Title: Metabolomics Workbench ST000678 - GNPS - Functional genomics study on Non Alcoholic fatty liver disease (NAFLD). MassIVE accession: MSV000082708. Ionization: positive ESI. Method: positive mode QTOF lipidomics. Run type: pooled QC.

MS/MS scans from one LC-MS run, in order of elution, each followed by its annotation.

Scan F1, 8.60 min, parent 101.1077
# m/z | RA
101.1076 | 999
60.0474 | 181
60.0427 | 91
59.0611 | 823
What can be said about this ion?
Likely formula C5H12N2 ([M+H]+, ion C5H13N2+). Confidence 0.95.
Peaks: 59.0611 C2H7N2+ (C3H6 lost) | 101.1076 precursor

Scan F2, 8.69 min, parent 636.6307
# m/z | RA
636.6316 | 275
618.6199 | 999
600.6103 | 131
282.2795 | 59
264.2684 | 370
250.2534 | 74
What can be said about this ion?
Fragments are those of a ceramide. Mass fits Cer 18:1;O2/23:0, C41H81NO3, as [M+H]+.
Peaks: 250.2534 C17H32N+ | 264.2684 C18H34N+ | 282.2795 C18H36NO+ | 600.6103 C41H78NO+ (2 H2O lost) | 618.6199 C41H80NO2+ (H2O lost) | 636.6316 precursor

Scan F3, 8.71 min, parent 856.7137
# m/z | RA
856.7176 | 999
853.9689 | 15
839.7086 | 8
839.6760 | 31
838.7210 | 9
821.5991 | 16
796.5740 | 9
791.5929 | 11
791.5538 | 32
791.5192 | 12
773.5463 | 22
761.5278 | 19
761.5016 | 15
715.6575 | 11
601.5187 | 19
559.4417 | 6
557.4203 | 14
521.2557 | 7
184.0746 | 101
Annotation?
ether phosphatidylcholine; PC O-42:2; C50H98NO7P; [M+H]+.
Peaks: 184.0746 C12H10NO+ | 715.6575 C47H87O4+ | 856.7176 precursor

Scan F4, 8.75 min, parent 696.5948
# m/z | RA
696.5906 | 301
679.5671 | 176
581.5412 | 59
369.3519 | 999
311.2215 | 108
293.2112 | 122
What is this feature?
Likely formula C45H74O4 ([M+NH4]+, ion C45H78NO4+). Confidence 0.99.
Peaks: 293.2112 C18H29O3+ | 311.2215 C18H31O4+ | 369.3519 C27H45+ | 679.5671 C45H75O4+ (NH3 lost) | 696.5906 precursor

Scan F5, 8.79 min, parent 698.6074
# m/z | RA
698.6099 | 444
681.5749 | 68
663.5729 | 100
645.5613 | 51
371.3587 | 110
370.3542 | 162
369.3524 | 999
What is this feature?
Likely formula C45H76O4 ([M+NH4]+, ion C45H80NO4+). Confidence 0.93.
Peaks: 369.3524 C27H45+ | 645.5613 C45H73O2+ (2 H2O + NH3 lost) | 663.5729 C45H75O3+ (H2O + NH3 lost) | 698.6099 precursor

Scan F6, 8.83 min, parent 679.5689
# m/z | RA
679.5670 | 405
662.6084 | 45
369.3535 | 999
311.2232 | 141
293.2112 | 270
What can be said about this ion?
The ion is C45H75O4+. Confidence 0.98.
Peaks: 293.2112 C18H29O3+ | 311.2232 C18H31O4+ | 369.3535 C27H45+ | 679.5670 precursor

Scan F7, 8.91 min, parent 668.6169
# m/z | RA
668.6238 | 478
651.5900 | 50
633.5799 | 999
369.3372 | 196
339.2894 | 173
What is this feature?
Likely formula C41H78O5 ([M+NH4]+, ion C41H82NO5+). Likely class: Glycerolipids. Confidence 1.00.
Peaks: 339.2894 C21H39O3+ | 369.3372 C23H45O3+ | 633.5799 C41H77O4+ (H2O + NH3 lost) | 651.5900 C41H79O5+ (NH3 lost) | 668.6238 precursor

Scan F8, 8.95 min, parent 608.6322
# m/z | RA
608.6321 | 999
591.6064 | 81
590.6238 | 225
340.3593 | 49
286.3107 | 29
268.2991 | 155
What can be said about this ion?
Likely formula C40H81NO2 ([M+H]+, ion C40H82NO2+). Confidence 0.99.
Chance of each structure for C40H81NO2 [M+H]+: N-[(2S,3R)-3-hydroxyoctadecan-2-yl]docosanamide, CCCCCCCCCCCCCCCCCCCCCC(=O)NC(C)C(O)CCCCCCCCCCCCCCC (30%) | CCCCCCCCCCCCCCCCCCCCCC(=O)NC(CO)CCCCCCCCCCCCCCCC (in silico) (5%) | not listed (65%)
Peaks: 268.2991 C18H38N+ | 286.3107 C18H40NO+ | 590.6238 C40H80NO+ (H2O lost) | 591.6064 C40H79O2+ (NH3 lost) | 608.6321 precursor

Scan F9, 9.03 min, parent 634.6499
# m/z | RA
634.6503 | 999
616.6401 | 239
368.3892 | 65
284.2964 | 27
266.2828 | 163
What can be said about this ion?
The ion is C42H84NO2+. Confidence 1.00.
Peaks: 266.2828 C18H36N+ | 368.3892 C24H50NO+ | 616.6401 C42H82NO+ (H2O lost) | 634.6503 precursor

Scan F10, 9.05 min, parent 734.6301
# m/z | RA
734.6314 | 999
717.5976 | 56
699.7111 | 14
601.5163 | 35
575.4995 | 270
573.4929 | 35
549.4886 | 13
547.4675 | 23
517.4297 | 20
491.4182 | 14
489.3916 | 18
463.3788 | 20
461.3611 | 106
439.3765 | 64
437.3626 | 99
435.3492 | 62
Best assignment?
[M+NH4]+ of TG 42:3, C45H80O6 (rule-based lipid annotation).
Peaks: 435.3492 C27H47O4+ | 437.3626 C27H49O4+ | 439.3765 C27H51O4+ | 461.3611 C29H49O4+ | 463.3788 C29H51O4+ | 489.3916 C31H53O4+ | 547.4675 C35H63O4+ | 549.4886 C35H65O4+ | 575.4995 C37H67O4+ | 601.5163 C39H69O4+ | 717.5976 C45H81O6+ (NH3 lost) | 734.6314 precursor

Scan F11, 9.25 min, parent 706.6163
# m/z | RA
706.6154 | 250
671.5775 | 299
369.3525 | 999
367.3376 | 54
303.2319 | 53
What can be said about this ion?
[M+NH4]+ of CE 20:4;O, C47H76O3. Confidence 0.99.
Peaks: 303.2319 C20H31O2+ | 367.3376 C27H43+ | 369.3525 C27H45+ | 671.5775 C47H75O2+ (H2O + NH3 lost) | 706.6154 precursor

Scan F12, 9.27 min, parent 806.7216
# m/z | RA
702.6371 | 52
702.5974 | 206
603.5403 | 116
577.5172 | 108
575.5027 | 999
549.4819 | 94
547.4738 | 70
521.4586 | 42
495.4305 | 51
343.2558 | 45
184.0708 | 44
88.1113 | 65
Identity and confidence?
Likely formula C50H92O6 ([M+NH4]+, ion C50H96NO6+). Confidence 0.95.
Peaks: 521.4586 C33H61O4+ | 547.4738 C35H63O4+ | 575.5027 C37H67O4+ | 577.5172 C37H69O4+ | 702.6371 C45H84NO4+

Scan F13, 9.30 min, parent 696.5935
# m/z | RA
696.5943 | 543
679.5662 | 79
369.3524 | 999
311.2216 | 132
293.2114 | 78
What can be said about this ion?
Likely formula C45H74O4 ([M+NH4]+, ion C45H78NO4+). Likely class: Steroids and steroid derivatives. Confidence 0.99.
Peaks: 293.2114 C18H29O3+ | 311.2216 C18H31O4+ | 369.3524 C27H45+ | 679.5662 C45H75O4+ (NH3 lost) | 696.5943 precursor

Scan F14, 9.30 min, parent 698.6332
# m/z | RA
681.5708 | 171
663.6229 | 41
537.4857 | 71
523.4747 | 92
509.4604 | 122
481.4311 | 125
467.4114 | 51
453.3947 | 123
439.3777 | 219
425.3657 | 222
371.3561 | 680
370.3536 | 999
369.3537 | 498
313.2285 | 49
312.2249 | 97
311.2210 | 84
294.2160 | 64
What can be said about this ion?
Precursor ion composition C42H84NO6+; no structure assigned.
Peaks: 311.2210 C18H31O4+ | 371.3561 C26H45N+• | 439.3777 C27H51O4+ | 453.3947 C28H53O4+ | 467.4114 C29H55O4+ | 523.4747 C33H63O4+ | 537.4857 C34H65O4+

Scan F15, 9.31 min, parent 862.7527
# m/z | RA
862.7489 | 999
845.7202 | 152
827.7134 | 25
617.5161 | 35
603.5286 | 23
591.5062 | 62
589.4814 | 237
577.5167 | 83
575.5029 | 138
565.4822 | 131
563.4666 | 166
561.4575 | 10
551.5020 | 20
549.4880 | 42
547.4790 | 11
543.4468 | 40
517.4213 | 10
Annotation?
The ion is C53H100NO7+. Confidence 1.00.
Peaks: 517.4213 C33H57O4+ | 549.4880 C35H65O4+ | 551.5020 C35H67O4+ | 563.4666 C35H63O5+ | 565.4822 C35H65O5+ | 575.5029 C37H67O4+ | 577.5167 C37H69O4+ | 589.4814 C37H65O5+ | 617.5161 C39H69O5+ | 827.7134 C53H95O6+ (H2O + NH3 lost) | 845.7202 C53H97O7+ (NH3 lost) | 862.7489 precursor

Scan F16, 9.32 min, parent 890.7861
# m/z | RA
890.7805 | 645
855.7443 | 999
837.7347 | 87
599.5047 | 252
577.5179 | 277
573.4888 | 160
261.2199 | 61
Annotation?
Likely formula C55H100O7 ([M+NH4]+, ion C55H104NO7+). Confidence 0.99.
Peaks: 261.2199 C18H29O+ | 573.4888 C37H65O4+ | 577.5179 C37H69O4+ | 837.7347 C55H97O5+ (2 H2O + NH3 lost) | 855.7443 C55H99O6+ (H2O + NH3 lost) | 890.7805 precursor

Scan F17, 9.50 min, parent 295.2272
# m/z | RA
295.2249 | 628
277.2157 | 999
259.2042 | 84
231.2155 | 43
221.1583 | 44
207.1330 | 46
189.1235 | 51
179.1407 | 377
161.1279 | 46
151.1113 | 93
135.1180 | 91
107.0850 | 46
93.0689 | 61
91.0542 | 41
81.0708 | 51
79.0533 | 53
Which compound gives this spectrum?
Likely formula C18H30O3 ([M+H]+, ion C18H31O3+). Confidence 0.91.
Peaks: 79.0533 C6H7+ | 81.0708 C6H9+ | 91.0542 C7H7+ | 93.0689 C7H9+ | 107.0850 C8H11+ | 151.1113 C10H15O+ | 259.2042 C18H27O+ (2 H2O lost) | 277.2157 C18H29O2+ (H2O lost) | 295.2249 precursor

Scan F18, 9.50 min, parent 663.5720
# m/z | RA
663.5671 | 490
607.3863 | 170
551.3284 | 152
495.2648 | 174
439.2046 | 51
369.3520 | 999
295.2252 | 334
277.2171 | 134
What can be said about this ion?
Likely formula C45H74O3 ([M+H]+, ion C45H75O3+). Confidence 0.97.
Peaks: 277.2171 C18H29O2+ | 295.2252 C18H31O3+ | 369.3520 C27H45+ | 663.5671 precursor

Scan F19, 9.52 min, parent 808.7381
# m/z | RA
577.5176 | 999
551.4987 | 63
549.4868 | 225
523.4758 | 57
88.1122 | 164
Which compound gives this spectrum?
The ion is C50H98NO6+. Confidence 0.96.
Peaks: 549.4868 C35H65O4+ | 551.4987 C35H67O4+ | 577.5176 C37H69O4+

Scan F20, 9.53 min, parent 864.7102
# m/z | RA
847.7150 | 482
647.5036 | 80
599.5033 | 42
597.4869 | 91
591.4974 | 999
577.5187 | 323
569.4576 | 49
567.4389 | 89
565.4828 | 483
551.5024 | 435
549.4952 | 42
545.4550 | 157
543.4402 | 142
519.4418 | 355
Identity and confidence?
Best ion formula, uncertain: C55H94NO6+.
Peaks: 519.4418 C33H59O4+ | 543.4402 C35H59O4+ | 545.4550 C35H61O4+ | 551.5024 C35H67O4+ | 565.4828 C35H65O5+ | 567.4389 C37H59O4+ | 569.4576 C37H61O4+ | 577.5187 C37H69O4+ | 591.4974 C37H67O5+ | 597.4869 C39H65O4+ | 599.5033 C39H67O4+ | 647.5036 C43H67O4+

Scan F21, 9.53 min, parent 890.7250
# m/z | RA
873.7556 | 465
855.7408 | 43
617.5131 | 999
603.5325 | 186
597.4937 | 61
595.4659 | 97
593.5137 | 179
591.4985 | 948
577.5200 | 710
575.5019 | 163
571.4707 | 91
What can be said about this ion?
Best ion formula, uncertain: C57H96NO6+.
Peaks: 571.4707 C37H63O4+ | 575.5019 C37H67O4+ | 577.5200 C37H69O4+ | 591.4985 C37H67O5+ | 593.5137 C37H69O5+ | 603.5325 C39H71O4+ | 617.5131 C39H69O5+

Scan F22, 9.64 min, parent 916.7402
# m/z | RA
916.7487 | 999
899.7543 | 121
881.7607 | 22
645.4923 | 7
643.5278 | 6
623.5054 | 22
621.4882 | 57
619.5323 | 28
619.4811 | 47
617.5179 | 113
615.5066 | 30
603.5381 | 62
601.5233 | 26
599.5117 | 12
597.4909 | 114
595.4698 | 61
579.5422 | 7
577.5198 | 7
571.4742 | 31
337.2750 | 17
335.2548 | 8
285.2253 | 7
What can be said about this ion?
Precursor ion composition C59H98NO6+; no structure assigned.
Peaks: 337.2750 C21H37O3+ | 577.5198 C37H69O4+ | 595.4698 C39H63O4+ | 617.5179 C42H67NO2+• | 619.4811 C37H65NO6+• | 621.4882 C41H65O4+ | 643.5278 C41H71O5+

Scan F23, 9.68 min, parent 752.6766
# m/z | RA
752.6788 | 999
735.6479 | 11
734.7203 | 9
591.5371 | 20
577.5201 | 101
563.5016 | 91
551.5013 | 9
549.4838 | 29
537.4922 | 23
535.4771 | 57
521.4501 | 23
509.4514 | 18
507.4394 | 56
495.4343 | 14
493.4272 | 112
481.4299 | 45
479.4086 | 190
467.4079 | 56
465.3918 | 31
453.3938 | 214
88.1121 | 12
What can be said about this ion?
triacylglycerol; TG 43:1; C46H86O6; [M+NH4]+. Sum composition; the individual chains are not resolved.
Peaks: 88.1121 C5H14N+ | 453.3938 C28H53O4+ | 465.3918 C29H53O4+ | 467.4079 C29H55O4+ | 479.4086 C30H55O4+ | 493.4272 C31H57O4+ | 507.4394 C32H59O4+ | 549.4838 C35H65O4+ | 551.5013 C35H67O4+ | 563.5016 C36H67O4+ | 577.5201 C37H69O4+ | 591.5371 C38H71O4+ | 735.6479 C46H87O6+ (NH3 lost) | 752.6788 precursor

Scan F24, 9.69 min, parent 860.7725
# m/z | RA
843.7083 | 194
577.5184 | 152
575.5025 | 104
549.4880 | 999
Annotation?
Likely formula C54H98O6 ([M+NH4]+, ion C54H102NO6+). Confidence 0.94.
Peaks: 549.4880 C35H65O4+ | 575.5025 C37H67O4+ | 577.5184 C37H69O4+

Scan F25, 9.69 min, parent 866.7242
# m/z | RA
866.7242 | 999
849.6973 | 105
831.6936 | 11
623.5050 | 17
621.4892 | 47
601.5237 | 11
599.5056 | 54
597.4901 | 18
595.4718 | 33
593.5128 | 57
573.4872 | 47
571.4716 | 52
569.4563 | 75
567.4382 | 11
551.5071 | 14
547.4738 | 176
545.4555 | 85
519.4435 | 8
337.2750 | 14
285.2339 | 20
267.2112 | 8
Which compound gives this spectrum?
The ion is C55H96NO6+. Confidence 0.99.
Peaks: 267.2112 C20H27+ | 337.2750 C21H37O3+ | 545.4555 C35H61O4+ | 567.4382 C37H59O4+ | 569.4563 C37H61O4+ | 571.4716 C37H63O4+ | 573.4872 C37H65O4+ | 593.5128 C37H69O5+ | 595.4718 C39H63O4+ | 597.4901 C39H65O4+ | 599.5056 C39H67O4+ | 621.4892 C41H65O4+ | 623.5050 C41H67O4+ | 849.6973 C55H93O6+ (NH3 lost) | 866.7242 precursor
